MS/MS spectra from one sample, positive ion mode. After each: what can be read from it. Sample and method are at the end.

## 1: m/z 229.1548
peak 229.153 49.5 "precursor" / peak 212.129 3.3 / peak 212.092 16.5 / peak 211.146 18.0 / peak 211.106 6.8 / peak 193.102 10.0 / peak 183.115 14.6 / peak 128.107 21.0 "C7H14NO+ loss of C4H7NO2" / peak 118.123 100.0 "C6H16NO+ loss of C5H5NO2" / peak 101.009 24.6 / peak 100.112 38.2 "C6H14N+ loss of C5H7NO3" / peak 84.045 50.7 "C4H6NO+ loss of C7H15NO2" / peak 83.086 12.9 "C6H11+ loss of C5H10N2O3" / peak 70.064 30.6 "C4H8N+ loss of C7H13NO3" / peak 55.054 12.6 "C4H7+ loss of C7H14N2O3"
Best ion formula, uncertain: C11H21N2O3+. RT = 28 s

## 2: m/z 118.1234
peak 83.085 5.3 "C6H11+ loss of H2O + NH3" / peak 72.080 4.8 "C4H10N+ loss of C2H6O" / peak 59.073 3.5 / peak 58.066 15.0 "C3H8N+ loss of C3H8O" / peak 55.054 100.0 "C4H7+ loss of C2H9NO" / peak 43.055 13.5 "C3H7+ loss of C3H9NO" / peak 41.038 23.3 "C3H5+ loss of C3H11NO"
C6H16NO+; most likely C6H15NO as [M+H]+. No structure assigned. RT = 23 s.
Chance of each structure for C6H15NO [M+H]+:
Leucinol, CC(C)CC(N)CO, p=7%
Isoleucinol, CCC(C)C(N)CO, p=5%
none of these, p=88%

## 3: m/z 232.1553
peak 232.155 47.0 "precursor" / peak 173.081 19.4 "C8H13O4+ loss of C3H9N" / peak 85.028 100.0 "C4H5O2+ loss of C7H17NO2" / peak 71.049 6.2 "C4H7O+ loss of C7H15NO3" / peak 60.081 14.1 "C3H10N+ loss of C8H12O4"
Ion formula C11H22NO4+; adduct and structure open. Likely class: Fatty Acyls. RT = 34 s

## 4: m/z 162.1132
peak 120.954 6.8 / peak 112.039 3.6 / peak 103.039 35.2 "C4H7O3+ loss of C3H9N" / peak 102.092 21.9 "C5H12NO+ loss of C2H4O2" / peak 98.984 26.6 / peak 85.029 87.8 "C4H5O2+ loss of C3H11NO" / peak 84.045 8.0 "C4H6NO+ loss of C3H10O2" / peak 60.082 100.0 "C3H10N+ loss of C4H6O3" / peak 57.034 54.9 "C3H5O+ loss of C4H11NO2" / peak 43.018 42.9 "C2H3O+ loss of C5H13NO2" / peak 41.038 17.4 "C3H5+ loss of C4H11NO3"
Ion formula C7H16NO3+; adduct and structure open. RT = 27 s

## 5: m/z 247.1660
peak 229.155 100.0 "C11H21N2O3+ loss of H2O" / peak 211.145 17.4 "C11H19N2O2+ loss of 2 H2O" / peak 201.123 6.4 "C9H17N2O3+ loss of C2H6O" / peak 132.102 5.3 "C6H14NO2+ loss of C5H9NO2" / peak 129.066 4.9 "C5H9N2O2+ loss of C6H14O2" / peak 128.107 4.4 "C7H14NO+ loss of C4H9NO3" / peak 118.123 71.9 "C6H16NO+ loss of C5H7NO3" / peak 102.055 4.9 "C4H8NO2+ loss of C7H15NO2" / peak 100.112 36.0 "C6H14N+ loss of C5H9NO4" / peak 86.096 4.9 "C5H12N+ loss of C6H11NO4" / peak 84.045 31.2 "C4H6NO+ loss of C7H17NO3" / peak 83.085 23.7 "C6H11+ loss of C5H12N2O4" / peak 70.029 2.8 / peak 55.053 3.0
C11H23N2O4+; most likely C11H22N2O4 as [M+H]+. No structure assigned. Likely class: Carboxylic acids and derivatives. RT = 29 s

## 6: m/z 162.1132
peak 102.093 8.4 "C5H12NO+ loss of C2H4O2" / peak 60.082 55.5 "C3H10N+ loss of C4H6O3" / peak 59.074 34.4 / peak 58.066 81.5 "C3H8N+ loss of C4H8O3" / peak 45.057 41.6 / peak 44.049 11.8 "C2H6N+ loss of C5H10O3" / peak 43.042 2.5 / peak 43.018 100.0 "C2H3O+ loss of C5H13NO2" / peak 41.038 9.2 "C3H5+ loss of C4H11NO3"
Ion formula C7H16NO3+; adduct and structure open. Likely class: Organonitrogen compounds. RT = 24 s

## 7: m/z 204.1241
peak 85.029 100.0 "C4H5O2+ loss of C5H13NO2" / peak 84.080 13.2 "C5H10N+ loss of C4H8O4" / peak 58.066 8.9 "C3H8N+ loss of C6H10O4" / peak 57.033 7.1 "C3H5O+ loss of C6H13NO3" / peak 43.055 5.4 "C3H7+ loss of C6H11NO4" / peak 43.018 28.8 "C2H3O+ loss of C7H15NO3"
Ion formula C9H18NO4+; adduct and structure open. RT = 23 s

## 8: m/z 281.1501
peak 281.150 17.6 "precursor" / peak 182.081 12.6 "C9H12NO3+ (*NC(Cc1ccc(O)cc1)C(=O)O)" / peak 165.054 3.2 "C9H9O3+ (*C(Cc1ccc(O)cc1)C(=O)O)" / peak 136.075 5.0 "C8H10NO+ tyrosine immonium" / peak 72.081 100.0 "C4H10N+ valine immonium" / peak 55.054 5.7 "C4H7+"
Putatively Val-Tyr (C14H20N2O4, [M+H]+): CC(C)C(N)C(=O)NC(Cc1ccc(O)cc1)C(=O)O. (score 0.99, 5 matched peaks). RT = 30 s

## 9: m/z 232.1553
peak 141.104 3.6 / peak 98.095 4.0 "C6H12N+ loss of C5H10O4" / peak 85.029 100.0 "C4H5O2+ loss of C7H17NO2" / peak 84.081 14.6 "C5H10N+ loss of C6H12O4" / peak 57.033 30.1 "C3H5O+ loss of C8H17NO3" / peak 55.053 2.3 / peak 43.054 21.5 "C3H7+ loss of C8H15NO4" / peak 41.040 2.3
Ion formula C11H22NO4+; adduct and structure open. RT = 31 s

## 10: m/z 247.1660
peak 119.049 2.3 / peak 86.096 3.9 / peak 84.045 100.0 "C4H6NO+ loss of C7H17NO3" / peak 83.059 2.6 / peak 74.024 3.5 / peak 58.065 6.9 "C3H8N+ loss of C8H15NO4" / peak 57.070 4.2 "C4H9+ loss of C7H14N2O4" / peak 56.050 51.2 "C3H6N+ loss of C8H17NO4" / peak 55.054 54.5 "C4H7+ loss of C7H16N2O4" / peak 53.038 2.0 / peak 46.028 2.5 / peak 44.049 5.5 "C2H6N+" / peak 41.038 21.3 "C3H5+"
C11H23N2O4+; most likely C11H22N2O4 as [M+H]+. No structure assigned. RT = 29 s

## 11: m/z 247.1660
peak 229.154 3.9 / peak 211.146 5.4 "C11H19N2O2+ loss of 2 H2O" / peak 130.051 2.6 / peak 129.067 2.5 / peak 128.107 11.9 "C7H14NO+ loss of C4H9NO3" / peak 118.123 100.0 "C6H16NO+ loss of C5H7NO3" / peak 100.113 9.6 "C6H14N+ loss of C5H9NO4" / peak 86.097 6.4 "C5H12N+ loss of C6H11NO4" / peak 84.045 89.5 "C4H6NO+ loss of C7H17NO3" / peak 83.085 30.7 "C6H11+ loss of C5H12N2O4" / peak 56.047 3.1 / peak 55.054 25.1 "C4H7+ loss of C7H16N2O4" / peak 41.039 2.5
C11H23N2O4+; most likely C11H22N2O4 as [M+H]+. No structure assigned. Likely class: Carboxylic acids and derivatives. RT = 27 s

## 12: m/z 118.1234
peak 118.123 12.1 "precursor" / peak 83.085 28.6 "C6H11+ loss of H2O + NH3" / peak 72.081 23.7 "C4H10N+ loss of C2H6O" / peak 59.050 3.3 / peak 58.066 4.8 "C3H8N+ loss of C3H8O" / peak 55.054 100.0 "C4H7+ loss of C2H9NO" / peak 41.038 2.8
C6H16NO+; most likely C6H15NO as [M+H]+. No structure assigned. RT = 23 s.
Chance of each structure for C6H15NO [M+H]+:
6-Amino-1-hexanol, NCCCCCCO, p=10%
none of these, p=90%

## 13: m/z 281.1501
peak 281.150 12.5 "precursor" / peak 182.082 18.3 "C9H12NO3+ (*NC(Cc1ccc(O)cc1)C(=O)O)" / peak 165.053 4.2 "C9H9O3+ (*C(Cc1ccc(O)cc1)C(=O)O)" / peak 136.076 3.6 "C8H10NO+ tyrosine immonium" / peak 72.080 100.0 "C4H10N+ valine immonium" / peak 55.053 2.7 "C4H7+"
C14H20N2O4, seen as [M+H]+. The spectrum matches Val-Tyr, CC(C)C(N)C(=O)NC(Cc1ccc(O)cc1)C(=O)O (MSI level 2). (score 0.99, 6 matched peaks). RT = 32 s

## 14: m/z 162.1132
peak 162.112 100.0 "precursor" / peak 123.983 4.5 / peak 103.101 1.7 / peak 103.039 66.9 "C4H7O3+ loss of C3H9N" / peak 102.091 7.0 "C5H12NO+ loss of C2H4O2" / peak 98.984 21.7 / peak 98.061 3.5 "C5H8NO+ loss of C2H8O2" / peak 85.027 20.1 "C4H5O2+ loss of C3H11NO" / peak 60.081 48.0 "C3H10N+ loss of C4H6O3" / peak 43.016 5.9 "C2H3O+ loss of C5H13NO2"
Ion formula C7H16NO3+; adduct and structure open. RT = 27 s

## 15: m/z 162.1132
peak 162.113 32.9 "precursor" / peak 103.039 75.7 "C4H7O3+ loss of C3H9N" / peak 102.091 20.4 "C5H12NO+ loss of C2H4O2" / peak 85.029 67.3 "C4H5O2+ loss of C3H11NO" / peak 60.082 100.0 "C3H10N+ loss of C4H6O3" / peak 59.074 5.4 / peak 57.035 21.9 "C3H5O+ loss of C4H11NO2" / peak 45.057 4.2 / peak 43.018 81.6 "C2H3O+ loss of C5H13NO2" / peak 41.038 4.3 "C3H5+ loss of C4H11NO3"
Ion formula C7H16NO3+; adduct and structure open. Likely class: Organonitrogen compounds. RT = 24 s

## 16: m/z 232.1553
peak 232.155 51.5 "precursor" / peak 173.080 13.9 "C8H13O4+ loss of C3H9N" / peak 85.028 100.0 "C4H5O2+ loss of C7H17NO2" / peak 60.081 9.8 "C3H10N+ loss of C8H12O4"
Ion formula C11H22NO4+; adduct and structure open. Likely class: Fatty Acyls. RT = 32 s

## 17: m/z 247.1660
peak 102.054 2.1 / peak 86.098 3.0 / peak 84.045 100.0 "C4H6NO+ loss of C7H17NO3" / peak 83.085 17.7 "C6H11+ loss of C5H12N2O4" / peak 70.064 2.7 / peak 69.069 2.7 / peak 58.067 5.0 / peak 57.069 3.0 / peak 56.050 46.6 "C3H6N+ loss of C8H17NO4" / peak 55.054 65.4 "C4H7+ loss of C7H16N2O4" / peak 44.049 3.9 / peak 41.038 23.4 "C3H5+"
C11H23N2O4+; most likely C11H22N2O4 as [M+H]+. No structure assigned. RT = 27 s

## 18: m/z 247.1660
peak 211.144 4.6 "C11H19N2O2+ loss of 2 H2O" / peak 136.931 2.0 / peak 132.101 3.9 / peak 130.051 2.9 / peak 128.107 25.4 "C7H14NO+ loss of C4H9NO3" / peak 118.123 100.0 "C6H16NO+ loss of C5H7NO3" / peak 112.087 2.2 / peak 111.057 2.5 / peak 105.974 2.1 / peak 102.055 6.2 "C4H8NO2+ loss of C7H15NO2" / peak 100.112 10.1 "C6H14N+ loss of C5H9NO4" / peak 86.096 18.8 "C5H12N+ loss of C6H11NO4" / peak 84.045 95.5 "C4H6NO+ loss of C7H17NO3" / peak 83.085 38.0 "C6H11+ loss of C5H12N2O4" / peak 83.060 4.7 "C4H7N2+ loss of C7H16O4" / peak 70.029 5.6 "C3H4NO+ loss of C8H19NO3" / peak 56.050 7.9 "C3H6N+ loss of C8H17NO4" / peak 55.054 23.2 "C4H7+ loss of C7H16N2O4" / peak 41.038 3.1
C11H23N2O4+; most likely C11H22N2O4 as [M+H]+. No structure assigned. RT = 29 s

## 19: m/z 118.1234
peak 118.124 10.0 "precursor" / peak 101.100 2.8 / peak 83.086 14.3 "C6H11+ loss of H2O + NH3" / peak 72.081 25.5 "C4H10N+ loss of C2H6O" / peak 61.008 7.1 / peak 59.074 16.5 / peak 58.067 5.2 "C3H8N+ loss of C3H8O" / peak 55.055 100.0 "C4H7+ loss of C2H9NO" / peak 41.038 8.8 "C3H5+ loss of C3H11NO"
C6H16NO+; most likely C6H15NO as [M+H]+. No structure assigned. RT = 29 s.
Chance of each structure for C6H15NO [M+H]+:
6-Amino-1-hexanol, NCCCCCCO, p=10%
none of these, p=90%

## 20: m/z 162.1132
peak 85.027 7.7 "C4H5O2+ loss of C3H11NO" / peak 71.072 9.6 / peak 61.029 3.8 / peak 60.082 52.1 "C3H10N+ loss of C4H6O3" / peak 59.074 29.3 / peak 58.066 51.8 "C3H8N+ loss of C4H8O3" / peak 57.033 12.0 "C3H5O+ loss of C4H11NO2" / peak 45.057 37.3 / peak 45.001 2.2 / peak 44.049 26.1 "C2H6N+ loss of C5H10O3" / peak 43.018 100.0 "C2H3O+ loss of C5H13NO2" / peak 42.034 7.3 "C2H4N+ loss of C5H12O3"
Ion formula C7H16NO3+; adduct and structure open. RT = 22 s

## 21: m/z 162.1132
peak 162.113 100.0 "precursor" / peak 103.038 44.4 "C4H7O3+ loss of C3H9N" / peak 102.092 9.5 "C5H12NO+ loss of C2H4O2" / peak 60.081 33.7 "C3H10N+ loss of C4H6O3"
Ion formula C7H16NO3+; adduct and structure open. RT = 22 s

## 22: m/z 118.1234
peak 118.123 6.5 "precursor" / peak 83.085 21.4 "C6H11+ loss of H2O + NH3" / peak 72.080 8.8 "C4H10N+ loss of C2H6O" / peak 59.073 5.7 / peak 55.054 100.0 "C4H7+ loss of C2H9NO" / peak 43.054 3.1 / peak 41.037 2.4
Ion formula C6H16NO+; adduct and structure open. RT = 28 s

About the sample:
Organism: Penicillium chermesinum
Mass spectrometer: 6545 Q-TOF LC/MS
Sample metadata: extract: diluted in acetonitrile; medium: CY30; genotype: wild type; strain: DTO 375-B7; time: 11 days
Title: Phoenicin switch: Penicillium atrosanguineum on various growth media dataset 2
Tags: Penicillium, phoenicin
